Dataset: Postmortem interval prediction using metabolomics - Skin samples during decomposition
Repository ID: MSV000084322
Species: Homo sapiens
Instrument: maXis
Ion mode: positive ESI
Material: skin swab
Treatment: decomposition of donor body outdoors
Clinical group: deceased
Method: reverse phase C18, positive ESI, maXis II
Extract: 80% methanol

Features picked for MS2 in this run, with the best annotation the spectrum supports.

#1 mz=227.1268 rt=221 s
95.0853  0.019 (C7H11+)
121.1000  0.017 (C9H13+)
135.1154  0.034 (C10H15+)
145.1008  0.024 (C11H13+)
163.1110  0.149 (C11H15O+)
164.1082  0.017
181.1227  0.061 (C11H17O2+)
209.1189  0.059 (C12H17O3+)
209.1528  0.016
227.1255  1.000 (C12H19O4+ (precursor))
Call: Composition C12H19O4+; not identified further.

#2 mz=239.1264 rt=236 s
105.0334  0.267 (C7H5O+)
163.0746  1.000 (C10H11O2+)
164.0760  0.137
239.1264  0.063 (C13H19O4+ (precursor))
Call: C13H19O4+; most likely C13H18O4 as [M+H]+. No structure assigned. Likely class: Benzene and substituted derivatives.
Chance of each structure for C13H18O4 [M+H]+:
1-(2-hydroxypropoxy)propan-2-yl benzoate, CC(O)COCC(C)OC(=O)c1ccccc1: 0.30
3-(3-hydroxypropoxy)propyl benzoate, O=C(OCCCOCCCO)c1ccccc1: 0.12
2-(2-hydroxypropoxy)propyl benzoate, CC(O)COC(C)COC(=O)c1ccccc1: 0.06
1-(1-hydroxypropan-2-yloxy)propan-2-yl benzoate, CC(CO)OCC(C)OC(=O)c1ccccc1: 0.06
2-(1-hydroxypropan-2-yloxy)propyl benzoate, CC(CO)OC(C)COC(=O)c1ccccc1: 0.03
not listed: 0.43

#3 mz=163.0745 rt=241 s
105.0340  0.348 (C7H5O+)
106.0358  0.027
163.0747  1.000 (C10H11O2+ (precursor))
Call: Composition C10H11O2+; not identified further.
Chance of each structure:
Allyl benzoate, C=CCOC(=O)c1ccccc1 as [M+H]+: 0.38
Benzoylacetone, CC(=O)CC(=O)c1ccccc1 as [M+H]+: 0.11
3-hydroxypropyl benzoate, O=C(OCCCO)c1ccccc1 as [M+H-H2O]+: 0.06
not listed: 0.45

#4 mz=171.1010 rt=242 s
85.0645  0.029 (C5H9O+)
93.0686  0.055 (C7H9+)
99.0443  0.220 (C5H7O2+)
101.0232  0.133 (C4H5O3+)
107.0858  0.183 (C8H11+)
111.0453  0.152 (C6H7O2+)
125.0955  0.139 (C8H13O+)
135.0807  0.049 (C9H11O+)
153.0898  0.060 (C9H13O2+)
171.1008  1.000 (C9H15O3+ (precursor))
Call: Composition C9H15O3+; not identified further.

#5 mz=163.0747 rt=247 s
105.0333  0.546 (C7H5O+)
106.0372  0.040
163.0741  1.000 (C10H11O2+ (precursor))
Call: Composition C10H11O2+; not identified further. Possibly formed in the source.

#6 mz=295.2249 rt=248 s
95.0846  0.081 (C7H11+)
151.1111  0.110 (C10H15O+)
163.1103  0.086 (C11H15O+)
165.1265  0.092 (C11H17O+)
179.1425  0.137 (C12H19O+)
189.1114  0.209
259.2059  0.091 (C18H27O+)
277.2139  1.000 (C18H29O2+)
278.2178  0.235
295.2242  0.854 (C18H31O3+ (precursor))
Call: Composition C18H31O3+; not identified further.

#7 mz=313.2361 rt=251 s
109.1019  0.124 (C8H13+)
149.0601  0.266 (C9H9O2+)
155.1023  0.104
173.1175  0.494 (C9H17O3+)
195.1403  0.106
277.2158  1.000 (C18H29O2+)
278.2163  0.142
293.2117  0.143
295.2263  0.941 (C18H31O3+)
296.2283  0.227
Call: Composition C18H33O4+; not identified further.

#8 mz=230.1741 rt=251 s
86.0971  0.095 (C5H12N+)
100.1118  0.050 (C6H14N+)
132.1027  1.000 (C6H14NO2+)
133.1083  0.062
184.1704  0.255 (C11H22NO+)
211.1264  0.053
212.1674  0.081
213.1644  0.074
230.1754  0.339 (C12H24NO3+ (precursor))
Call: C12H24NO3+; most likely C12H23NO3 as [M+H]+. No structure assigned. Likely class: Carboxylic acids and derivatives.

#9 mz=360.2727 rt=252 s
113.0954  0.151 (C7H13O+)
163.0763  0.106 (C10H11O2+)
170.1545  1.000 (C10H20NO+)
196.1325  0.123 (C11H18NO2+)
200.1594  0.115
210.1479  0.133
214.1430  0.453 (C11H20NO3+)
228.1602  0.408 (C12H22NO3+)
342.2616  0.344 (C19H36NO4+)
360.2713  0.530 (C19H38NO5+ (precursor))
Call: Tentative composition C19H38NO5+.

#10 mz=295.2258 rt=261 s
99.0809  0.170 (C6H11O+)
151.1125  0.289 (C10H15O+)
161.1318  0.199 (C12H17+)
179.1408  0.193
189.1100  0.167
259.2010  0.112
277.2167  1.000 (C18H29O2+)
278.2162  0.274
293.1775  0.134
293.2087  0.252
Call: C18H31O3+; most likely C18H30O3 as [M+H]+. No structure assigned. Likely class: Fatty Acyls.

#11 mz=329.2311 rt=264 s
139.1107  0.162 (C9H15O+)
140.1076  0.160
157.1230  0.205 (C9H17O2+)
189.1108  0.171 (C9H17O4+)
193.1187  0.162
211.1327  0.683 (C12H19O3+)
293.2088  1.000 (C18H29O3+)
294.2093  0.136
311.2194  0.694 (C18H31O4+)
312.2232  0.194
Call: C18H33O5+; most likely C18H32O5 as [M+H]+. No structure assigned.

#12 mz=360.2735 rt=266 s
141.1273  0.073 (C9H17O+)
172.1333  0.073 (C9H18NO2+)
186.1106  0.137 (C9H16NO3+)
187.1202  0.071
198.1849  1.000 (C12H24NO+)
199.1876  0.133
342.2639  0.133 (C19H36NO4+)
360.2711  0.243 (C19H38NO5+ (precursor))
Call: Tentative composition C19H38NO5+.

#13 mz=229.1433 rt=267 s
175.1122  0.119 (C12H15O+)
193.1177  0.293
194.1327  0.041
211.1330  1.000 (C12H19O3+)
212.1343  0.108
Call: Composition C12H21O4+; not identified further.

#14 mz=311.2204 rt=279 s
99.0796  0.194 (C6H11O+)
177.1297  0.233
275.1983  0.790 (C18H27O2+)
276.2043  0.251
291.1966  0.271
292.1906  0.233
293.2108  1.000 (C18H29O3+)
294.2121  0.356
309.2054  0.333
311.2204  0.225 (C18H31O4+ (precursor))
Call: Composition C18H31O4+; not identified further.

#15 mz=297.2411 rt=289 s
95.0856  0.120 (C7H11+)
109.1000  0.102 (C8H13+)
123.1177  0.063 (C9H15+)
261.2178  0.055
277.2159  0.123
278.2210  0.055
279.1585  0.050
279.2306  1.000 (C18H31O2+)
280.2353  0.200
297.2384  0.104
Call: Composition C18H33O3+; not identified further.

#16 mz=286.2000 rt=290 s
125.0975  0.109 (C8H13O+)
170.1181  0.064 (C9H16NO2+)
189.1129  0.480 (C9H17O4+)
240.1972  0.125 (C14H26NO2+)
250.1776  0.094 (C15H24NO2+)
251.2033  0.112
268.1895  1.000 (C15H26NO3+)
269.1870  0.145
269.2067  0.131
286.2034  0.265 (C15H28NO4+ (precursor))
Call: Composition C15H28NO4+; not identified further.

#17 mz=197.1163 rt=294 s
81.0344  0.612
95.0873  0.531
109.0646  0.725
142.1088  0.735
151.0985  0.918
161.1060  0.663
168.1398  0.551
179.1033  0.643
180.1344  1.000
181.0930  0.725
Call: Unknown.

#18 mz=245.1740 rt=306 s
97.1010  0.050 (C7H13+)
125.0971  0.086 (C8H13O+)
126.0993  0.039
143.1076  0.052 (C8H15O2+)
171.1023  0.127 (C9H15O3+)
189.1116  0.763 (C9H17O4+)
190.1169  0.053
227.1576  0.057
245.1742  1.000 (C13H25O4+ (precursor))
Call: C13H25O4+; most likely C13H24O4 as [M+H]+. No structure assigned.

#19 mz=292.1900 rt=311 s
91.0549  1.000 (C7H7+)
105.0699  0.096 (C8H9+)
120.0807  0.698 (C8H10N+)
153.0928  0.062 (C9H13O2+)
173.1131  0.118
184.1329  0.101 (C10H18NO2+)
274.1719  0.087
275.2031  0.062
290.2014  0.047
292.1902  0.183
Call: C17H26NO3+; most likely C17H25NO3 as [M+H]+. No structure assigned.

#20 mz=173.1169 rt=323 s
102.0861  0.128
109.1012  0.710 (C8H13+)
116.1072  0.176
119.0822  0.141
155.1062  0.542 (C9H15O2+)
173.1189  1.000 (C9H17O3+ (precursor))
Call: C9H17O3+; most likely C9H16O3 as [M+H]+. No structure assigned.
Chance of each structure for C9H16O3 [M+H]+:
Hexacyclonate, O=C(O)CC1(CO)CCCCC1: 0.25
not listed: 0.75

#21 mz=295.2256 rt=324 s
109.1025  0.125 (C8H13+)
121.1034  0.138
179.1418  0.175 (C12H19O+)
189.1076  0.243
276.2016  0.159
277.2157  1.000 (C18H29O2+)
278.2167  0.185
279.2275  0.144
293.2112  0.588
295.2273  0.679 (C18H31O3+ (precursor))
Call: Composition C18H31O3+; not identified further.

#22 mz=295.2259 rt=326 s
151.1116  0.148 (C10H15O+)
161.1324  0.114 (C12H17+)
177.1276  0.139 (C12H17O+)
179.1398  0.159
189.1145  0.304
275.1962  0.119
277.2140  1.000 (C18H29O2+)
279.2346  0.156
293.2101  0.716
295.2261  0.645 (C18H31O3+ (precursor))
Call: Composition C18H31O3+; not identified further.

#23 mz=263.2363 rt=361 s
95.0869  0.148 (C7H11+)
105.0722  0.065
109.0991  0.179
121.0984  0.102
123.1167  0.059 (C9H15+)
161.1333  0.054 (C12H17+)
203.1847  0.070
245.2253  0.273 (C18H29+)
246.2320  0.124
263.2376  1.000 (C18H31O+ (precursor))
Call: Composition C18H31O+; not identified further.

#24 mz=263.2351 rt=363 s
81.0671  0.052
95.0867  0.041 (C7H11+)
109.1030  0.098 (C8H13+)
119.0858  0.092 (C9H11+)
161.1280  0.041
165.1646  0.048 (C12H21+)
219.2132  0.079 (C16H27+)
245.2254  0.517 (C18H29+)
246.2329  0.071
263.2343  1.000 (C18H31O+ (precursor))
Call: Composition C18H31O+; not identified further.

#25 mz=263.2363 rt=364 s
95.0826  0.079
109.1024  0.030 (C8H13+)
121.1051  0.037
165.1572  0.027
175.1467  0.047 (C13H19+)
179.1754  0.033
245.1873  0.056
245.2249  0.396 (C18H29+)
246.2310  0.054
263.2349  1.000 (C18H31O+ (precursor))
Call: Composition C18H31O+; not identified further.

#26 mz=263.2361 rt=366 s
95.0859  0.083 (C7H11+)
97.0998  0.087 (C7H13+)
119.0843  0.064 (C9H11+)
165.1587  0.089
175.1476  0.066 (C13H19+)
177.1622  0.060 (C13H21+)
179.1740  0.081
245.2247  0.326 (C18H29+)
246.2238  0.124
263.2371  1.000 (C18H31O+ (precursor))
Call: Composition C18H31O+; not identified further.

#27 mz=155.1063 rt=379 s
91.0561  0.049 (C7H7+)
95.0847  0.137 (C7H11+)
99.0819  0.044 (C6H11O+)
109.1027  1.000 (C8H13+)
119.0834  0.184
137.0918  0.126
155.1081  0.359 (C9H15O2+ (precursor))
Call: C9H15O2+; most likely C9H14O2 as [M+H]+. No structure assigned.

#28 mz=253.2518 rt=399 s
95.0853  0.065 (C7H11+)
97.0995  0.031 (C7H13+)
109.1035  0.045
111.1162  0.078 (C8H15+)
123.1180  0.089 (C9H15+)
141.1280  0.179 (C9H17O+)
169.1549  0.037
235.2247  0.040
235.2435  0.067 (C17H31+)
253.2503  1.000 (C17H33O+ (precursor))
Call: Composition C17H33O+; not identified further.

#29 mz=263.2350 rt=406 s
95.0851  0.058 (C7H11+)
109.1007  0.072 (C8H13+)
121.1061  0.044
123.1164  0.041 (C9H15+)
147.1140  0.072
161.1316  0.073 (C12H17+)
165.1621  0.066 (C12H21+)
179.1804  0.064 (C13H23+)
245.2245  0.306 (C18H29+)
263.2342  1.000 (C18H31O+ (precursor))
Call: Composition C18H31O+; not identified further.

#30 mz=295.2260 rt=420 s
165.1292  0.156 (C11H17O+)
179.1413  0.277 (C12H19O+)
189.1107  0.223
245.2213  0.160
263.2336  0.290
277.2139  1.000 (C18H29O2+)
278.2183  0.143
279.2329  0.156
293.2115  0.201
295.2277  0.744 (C18H31O3+ (precursor))
Call: Composition C18H31O3+; not identified further.
